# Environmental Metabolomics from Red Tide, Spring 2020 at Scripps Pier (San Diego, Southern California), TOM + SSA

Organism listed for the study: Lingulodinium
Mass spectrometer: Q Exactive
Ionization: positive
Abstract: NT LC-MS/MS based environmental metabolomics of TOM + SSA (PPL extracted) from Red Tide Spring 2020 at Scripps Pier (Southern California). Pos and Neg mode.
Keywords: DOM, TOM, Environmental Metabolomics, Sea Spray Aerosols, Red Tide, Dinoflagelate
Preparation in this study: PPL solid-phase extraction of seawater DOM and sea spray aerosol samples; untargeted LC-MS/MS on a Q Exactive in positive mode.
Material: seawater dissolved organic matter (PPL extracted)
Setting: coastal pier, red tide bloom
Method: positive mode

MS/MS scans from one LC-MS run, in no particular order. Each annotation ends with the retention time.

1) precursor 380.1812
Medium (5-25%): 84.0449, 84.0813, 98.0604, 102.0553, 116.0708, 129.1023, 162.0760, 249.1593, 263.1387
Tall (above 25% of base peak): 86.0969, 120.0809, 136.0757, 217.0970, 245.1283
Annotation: Likely formula C18H25N3O6 ([M+H]+, ion C18H26N3O6+). Estimated probability 0.98. Eluted at 225 s.
Fragment ions: 84.0449 C4H6NO+; 84.0813 C5H10N+; 86.0969 C5H12N+; 98.0604 C5H8NO+; 102.0553 C4H8NO2+; 116.0708 C5H10NO2+; 129.1023 C6H13N2O+; 136.0757 C8H10NO+; 162.0760 C6H12NO4+; 217.0970 C12H13N2O2+; 245.1283 C14H17N2O2+; 249.1593 C14H21N2O2+; 263.1387 C14H19N2O3+

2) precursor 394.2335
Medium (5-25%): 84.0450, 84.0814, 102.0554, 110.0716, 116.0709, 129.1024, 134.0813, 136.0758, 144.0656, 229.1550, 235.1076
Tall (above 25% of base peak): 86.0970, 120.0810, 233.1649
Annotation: Likely formula C20H31N3O5 ([M+H]+, ion C20H32N3O5+). Estimated probability 1.00. Eluted at 259 s.
Fragment ions: 84.0450 C4H6NO+; 84.0814 C5H10N+; 86.0970 C5H12N+; 102.0554 C4H8NO2+; 110.0716 C5H8N3+; 116.0709 C5H10NO2+; 129.1024 C6H13N2O+; 134.0813 C5H12NO3+; 136.0758 C8H10NO+; 144.0656 C6H10NO3+; 229.1550 C11H21N2O3+; 233.1649 C14H21N2O+; 235.1076 C12H15N2O3+

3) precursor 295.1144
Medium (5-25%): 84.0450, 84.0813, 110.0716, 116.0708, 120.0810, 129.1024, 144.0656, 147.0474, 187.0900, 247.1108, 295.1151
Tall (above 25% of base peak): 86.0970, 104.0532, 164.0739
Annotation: Likely formula C11H22N2O3S2 ([M+H]+, ion C11H23N2O3S2+). Likely class: Carboxylic acids and derivatives. Estimated probability 0.99. Eluted at 220 s.
Candidates for C11H22N2O3S2 [M+H]+, with the chance of each: COC(=O)C(CCSC)NC(=O)C(N)CCSC (in silico): 19%; none of these: 81%
Fragment ions: 84.0450 C4H6NO+; 84.0813 C5H10N+; 86.0970 C5H12N+; 104.0532 C4H10NS+; 116.0708 C5H10NO2+; 129.1024 C6H13N2O+; 144.0656 C6H10NO3+; 147.0474 C6H11O2S+; 164.0739 C6H14NO2S+; 187.0900 C8H15N2OS+; 247.1108 C10H19N2O3S+ (CH4S lost); 295.1151 C11H23N2O3S2+ precursor

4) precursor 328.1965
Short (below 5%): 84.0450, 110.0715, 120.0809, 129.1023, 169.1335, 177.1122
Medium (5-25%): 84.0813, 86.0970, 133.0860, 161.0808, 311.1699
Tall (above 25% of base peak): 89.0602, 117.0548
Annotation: Ion formula C13H30NO8+; adduct and structure open. Estimated probability 0.99. Eluted at 222 s.
Fragment ions: 89.0602 C4H9O2+; 117.0548 C5H9O3+; 133.0860 C6H13O3+; 161.0808 C7H13O4+; 177.1122 C8H17O4+; 311.1699 C13H27O8+ (NH3 lost)

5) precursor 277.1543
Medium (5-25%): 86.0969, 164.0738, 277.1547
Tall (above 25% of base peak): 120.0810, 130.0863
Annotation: Likely formula C15H20N2O3 ([M+H]+, ion C15H21N2O3+). Estimated probability 0.98. Eluted at 241 s.
Candidates for C15H20N2O3 [M+H]+, with the chance of each: COC(=O)C1CCCN1C(=O)C(N)Cc1ccccc1 (in silico): 14%; none of these: 86%
Fragment ions: 86.0969 C5H12N+; 130.0863 C6H12NO2+; 277.1547 C15H21N2O3+ precursor

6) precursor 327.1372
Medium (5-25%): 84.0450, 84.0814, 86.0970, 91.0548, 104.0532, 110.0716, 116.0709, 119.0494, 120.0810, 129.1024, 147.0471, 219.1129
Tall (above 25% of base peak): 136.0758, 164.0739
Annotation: Likely formula C15H22N2O4S ([M+H]+, ion C15H23N2O4S+). Likely class: Carboxylic acids and derivatives. Estimated probability 0.97. Eluted at 212 s.
Candidates for C15H22N2O4S [M+H]+, with the chance of each: COC(=O)C(CCSC)NC(=O)C(N)Cc1ccc(O)cc1 (in silico): 22%; none of these: 78%
Fragment ions: 84.0450 C4H6NO+; 84.0814 C5H10N+; 86.0970 C5H12N+; 91.0548 C7H7+; 104.0532 C4H10NS+; 116.0709 C5H10NO2+; 119.0494 C8H7O+; 129.1024 C6H13N2O+; 136.0758 C8H10NO+; 147.0471 C6H11O2S+; 164.0739 C6H14NO2S+; 219.1129 C12H15N2O2+

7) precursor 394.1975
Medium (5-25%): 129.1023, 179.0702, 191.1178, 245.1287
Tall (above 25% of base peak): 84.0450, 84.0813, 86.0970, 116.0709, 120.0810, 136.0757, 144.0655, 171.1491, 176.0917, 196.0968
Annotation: Likely formula C19H27N3O6 ([M+H]+, ion C19H28N3O6+). Estimated probability 0.97. Eluted at 247 s.
Fragment ions: 84.0450 C4H6NO+; 84.0813 C5H10N+; 86.0970 C5H12N+; 116.0709 C5H10NO2+; 129.1023 C6H13N2O+; 136.0757 C8H10NO+; 144.0655 C6H10NO3+; 171.1491 C9H19N2O+; 176.0917 C7H14NO4+; 179.0702 C10H11O3+; 191.1178 C11H15N2O+; 196.0968 C10H14NO3+; 245.1287 C14H17N2O2+

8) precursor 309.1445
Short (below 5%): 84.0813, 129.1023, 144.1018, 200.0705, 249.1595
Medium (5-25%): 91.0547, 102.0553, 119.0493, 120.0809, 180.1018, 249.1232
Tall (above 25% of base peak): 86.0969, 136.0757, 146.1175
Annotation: Likely formula C15H20N2O5 ([M+H]+, ion C15H21N2O5+). Estimated probability 0.98. Eluted at 248 s.
Candidates for C15H20N2O5 [M+H]+, with the chance of each: COC(=O)CC(N)C(=O)NC(Cc1ccccc1)C(=O)OC: 10%; none of these: 90%
Fragment ions: 86.0969 C5H12N+; 91.0547 C7H7+; 102.0553 C4H8NO2+; 119.0493 C8H7O+; 136.0757 C8H10NO+; 146.1175 C7H16NO2+; 180.1018 C10H14NO2+; 249.1232 C13H17N2O3+ (C2H4O2 lost)

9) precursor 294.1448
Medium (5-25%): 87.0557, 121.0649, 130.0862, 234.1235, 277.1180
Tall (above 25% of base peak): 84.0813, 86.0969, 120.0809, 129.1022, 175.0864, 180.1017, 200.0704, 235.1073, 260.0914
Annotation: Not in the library, but it fragments like asparaginyl-phenylalanine (NC(=O)CC(N)C(=O)NC(Cc1ccccc1)C(=O)O) offset by +14.0157 = +CH2. Likely C14H19N3O4, observed as [M+H]+. Treat the relationship as a lead only. Eluted at 202 s.
Fragment ions: 84.0813 C5H10N+; 86.0969 C5H12N+; 87.0557 C3H7N2O+; 121.0649 C8H9O+; 130.0862 C6H12NO2+; 175.0864 C10H11N2O+; 180.1017 C10H14NO2+; 200.0704 C12H10NO2+ (C2H10N2O2 lost); 234.1235 C12H16N3O2+ (C2H4O2 lost); 235.1073 C12H15N2O3+ (C2H5NO lost); 277.1180 C14H17N2O4+ (NH3 lost)

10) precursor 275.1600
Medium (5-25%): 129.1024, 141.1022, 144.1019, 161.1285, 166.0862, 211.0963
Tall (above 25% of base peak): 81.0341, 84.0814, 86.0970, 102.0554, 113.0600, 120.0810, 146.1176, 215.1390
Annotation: Likely formula C12H22N2O5 ([M+H]+, ion C12H23N2O5+). Likely class: Carboxylic acids and derivatives. Estimated probability 0.96. Eluted at 222 s.
Fragment ions: 81.0341 C5H5O+; 84.0814 C5H10N+; 86.0970 C5H12N+; 102.0554 C4H8NO2+; 113.0600 C6H9O2+; 129.1024 C6H13N2O+; 141.1022 C7H13N2O+; 144.1019 C7H14NO2+; 146.1176 C7H16NO2+; 161.1285 C7H17N2O2+; 166.0862 C9H12NO2+; 211.0963 C11H15O4+ (CH8N2O lost); 215.1390 C10H19N2O3+ (C2H4O2 lost)

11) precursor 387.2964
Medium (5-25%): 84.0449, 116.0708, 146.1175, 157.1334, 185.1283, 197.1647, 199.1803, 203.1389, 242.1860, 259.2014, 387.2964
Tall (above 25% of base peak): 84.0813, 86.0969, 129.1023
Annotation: Likely formula C19H38N4O4 ([M+H]+, ion C19H39N4O4+). Likely class: Polypeptides. Estimated probability 0.98. Eluted at 219 s.
Fragment ions: 84.0449 C4H6NO+; 84.0813 C5H10N+; 86.0969 C5H12N+; 116.0708 C5H10NO2+; 129.1023 C6H13N2O+; 146.1175 C7H16NO2+; 157.1334 C8H17N2O+; 185.1283 C9H17N2O2+; 197.1647 C11H21N2O+; 199.1803 C11H23N2O+; 203.1389 C9H19N2O3+; 242.1860 C12H24N3O2+; 259.2014 C13H27N2O3+; 387.2964 C19H39N4O4+ precursor

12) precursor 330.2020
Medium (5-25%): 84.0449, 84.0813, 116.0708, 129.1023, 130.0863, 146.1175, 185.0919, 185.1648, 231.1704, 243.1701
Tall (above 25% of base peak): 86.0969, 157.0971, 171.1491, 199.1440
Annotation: Likely formula C15H27N3O5 ([M+H]+, ion C15H28N3O5+). Estimated probability 0.99. Eluted at 216 s.
Fragment ions: 84.0449 C4H6NO+; 84.0813 C5H10N+; 86.0969 C5H12N+; 116.0708 C5H10NO2+; 129.1023 C6H13N2O+; 130.0863 C6H12NO2+; 146.1175 C7H16NO2+; 157.0971 C7H13N2O2+; 171.1491 C9H19N2O+; 185.0919 C8H13N2O3+; 185.1648 C10H21N2O+; 199.1440 C10H19N2O2+; 231.1704 C11H23N2O3+ (C4H5NO2 lost); 243.1701 C12H23N2O3+ (C3H5NO2 lost)

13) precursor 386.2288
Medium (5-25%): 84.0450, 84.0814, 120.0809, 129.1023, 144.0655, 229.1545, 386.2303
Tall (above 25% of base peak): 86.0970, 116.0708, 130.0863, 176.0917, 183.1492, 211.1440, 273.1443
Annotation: Likely formula C18H31N3O6 ([M+H]+, ion C18H32N3O6+). Estimated probability 1.00. Eluted at 239 s.
Fragment ions: 84.0450 C4H6NO+; 84.0814 C5H10N+; 86.0970 C5H12N+; 116.0708 C5H10NO2+; 129.1023 C6H13N2O+; 130.0863 C6H12NO2+; 144.0655 C6H10NO3+; 176.0917 C7H14NO4+; 183.1492 C10H19N2O+; 211.1440 C11H19N2O2+; 229.1545 C11H21N2O3+; 273.1443 C12H21N2O5+; 386.2303 C18H32N3O6+ precursor

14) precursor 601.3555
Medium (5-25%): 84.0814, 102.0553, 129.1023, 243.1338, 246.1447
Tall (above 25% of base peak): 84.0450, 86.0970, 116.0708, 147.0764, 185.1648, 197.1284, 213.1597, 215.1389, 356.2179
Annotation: Likely formula C27H48N6O9 ([M+H]+, ion C27H49N6O9+). Estimated probability 0.99. Eluted at 231 s.
Fragment ions: 84.0450 C4H6NO+; 84.0814 C5H10N+; 86.0970 C5H12N+; 102.0553 C4H8NO2+; 116.0708 C5H10NO2+; 129.1023 C6H13N2O+; 147.0764 C5H11N2O3+; 185.1648 C10H21N2O+; 197.1284 C10H17N2O2+; 213.1597 C11H21N2O2+; 215.1389 C10H19N2O3+; 243.1338 C11H19N2O4+; 246.1447 C10H20N3O4+; 356.2179 C17H30N3O5+

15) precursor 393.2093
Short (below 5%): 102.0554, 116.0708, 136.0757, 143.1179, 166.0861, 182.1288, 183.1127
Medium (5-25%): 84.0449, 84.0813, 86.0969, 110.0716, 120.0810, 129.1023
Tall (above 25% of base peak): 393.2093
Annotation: C14H29N6O7+ fits the precursor and fragments; [M+H]+ of C14H28N6O7. Structure not assigned. Eluted at 203 s.
Fragment ions: 84.0449 C4H6NO+; 84.0813 C5H10N+; 86.0969 C5H12N+; 102.0554 C4H8NO2+; 110.0716 C5H8N3+; 116.0708 C5H10NO2+; 129.1023 C6H13N2O+; 136.0757 C8H10NO+; 143.1179 C7H15N2O+; 166.0861 C9H12NO2+; 182.1288 C9H16N3O+; 183.1127 C9H15N2O2+; 393.2093 C14H29N6O7+ precursor

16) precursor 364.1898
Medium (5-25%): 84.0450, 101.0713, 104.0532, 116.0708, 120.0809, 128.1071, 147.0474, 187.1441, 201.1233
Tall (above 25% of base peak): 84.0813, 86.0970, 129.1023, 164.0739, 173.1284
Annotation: Likely formula C15H29N3O5S ([M+H]+, ion C15H30N3O5S+). Estimated probability 0.97. Eluted at 213 s.
Fragment ions: 84.0450 C4H6NO+; 84.0813 C5H10N+; 86.0970 C5H12N+; 101.0713 C4H9N2O+; 104.0532 C4H10NS+; 116.0708 C5H10NO2+; 128.1071 C7H14NO+; 129.1023 C6H13N2O+; 147.0474 C6H11O2S+; 164.0739 C6H14NO2S+; 173.1284 C8H17N2O2+; 187.1441 C9H19N2O2+; 201.1233 C9H17N2O3+

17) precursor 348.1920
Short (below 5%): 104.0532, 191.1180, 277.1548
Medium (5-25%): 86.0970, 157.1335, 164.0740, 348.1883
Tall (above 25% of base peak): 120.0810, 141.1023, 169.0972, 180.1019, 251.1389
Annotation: Likely formula C18H25N3O4 ([M+H]+, ion C18H26N3O4+). Estimated probability 0.91. Eluted at 253 s.
Candidates for C18H25N3O4 [M+H]+, with the chance of each: COC(=O)C(Cc1ccccc1)NC(=O)C(C)NC(=O)C1CCCN1 (in silico): 19%; none of these: 81%
Fragment ions: 86.0970 C5H12N+; 141.1023 C7H13N2O+; 157.1335 C8H17N2O+; 169.0972 C8H13N2O2+; 180.1019 C10H14NO2+; 251.1389 C13H19N2O3+ (C5H7NO lost); 348.1883 C18H26N3O4+ precursor

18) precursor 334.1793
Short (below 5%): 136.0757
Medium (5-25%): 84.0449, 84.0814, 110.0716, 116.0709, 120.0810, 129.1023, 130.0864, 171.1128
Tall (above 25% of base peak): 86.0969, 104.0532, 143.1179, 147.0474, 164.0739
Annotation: Likely formula C14H27N3O4S ([M+H]+, ion C14H28N3O4S+). Estimated probability 0.98. Eluted at 257 s.
Fragment ions: 84.0449 C4H6NO+; 84.0814 C5H10N+; 86.0969 C5H12N+; 104.0532 C4H10NS+; 110.0716 C5H8N3+; 116.0709 C5H10NO2+; 129.1023 C6H13N2O+; 130.0864 C6H12NO2+; 136.0757 C8H10NO+; 143.1179 C7H15N2O+; 147.0474 C6H11O2S+; 164.0739 C6H14NO2S+; 171.1128 C8H15N2O2+

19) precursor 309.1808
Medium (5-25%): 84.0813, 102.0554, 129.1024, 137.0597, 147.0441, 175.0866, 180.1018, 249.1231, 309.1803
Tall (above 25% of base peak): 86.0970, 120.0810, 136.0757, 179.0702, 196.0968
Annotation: Likely formula C16H24N2O4 ([M+H]+, ion C16H25N2O4+). Estimated probability 0.97. Eluted at 241 s.
Candidates for C16H24N2O4 [M+H]+, with the chance of each: COC(=O)C(Cc1ccc(O)cc1)NC(=O)C(N)CC(C)C: 30%; none of these: 70%
Fragment ions: 84.0813 C5H10N+; 86.0970 C5H12N+; 102.0554 C4H8NO2+; 129.1024 C6H13N2O+; 136.0757 C8H10NO+; 137.0597 C8H9O2+; 147.0441 C9H7O2+; 175.0866 C10H11N2O+; 179.0702 C10H11O3+; 180.1018 C10H14NO2+; 196.0968 C10H14NO3+; 249.1231 C13H17N2O3+ (C3H8O lost); 309.1803 C16H25N2O4+ precursor
